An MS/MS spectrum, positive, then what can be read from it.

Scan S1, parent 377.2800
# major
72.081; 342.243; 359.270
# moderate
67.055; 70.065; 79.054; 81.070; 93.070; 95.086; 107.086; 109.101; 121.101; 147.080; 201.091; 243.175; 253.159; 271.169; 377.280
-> Ion C22H37N2O3+, likely [M+H]+ of C22H36N2O3; structure open. Estimated probability 0.95. Retention time: 4.2 min.
Peak formulas, by exact mass: 67.055 C5H7+; 70.065 C4H8N+; 72.081 C4H10N+; 79.054 C6H7+; 81.070 C6H9+; 93.070 C7H9+; 95.086 C7H11+; 107.086 C8H11+; 109.101 C8H13+; 121.101 C9H13+; 147.080 C10H11O+; 201.091 C13H13O2+; 243.175 C17H23O+; 342.243 C22H32NO2+; 359.270 C22H35N2O2+; 377.280 C22H37N2O3+ (precursor)

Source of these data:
Species: Mus musculus
MS platform: Q Exactive
Run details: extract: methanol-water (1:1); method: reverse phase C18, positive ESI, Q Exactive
Title: ABX 3D Mouse Plates 1-16
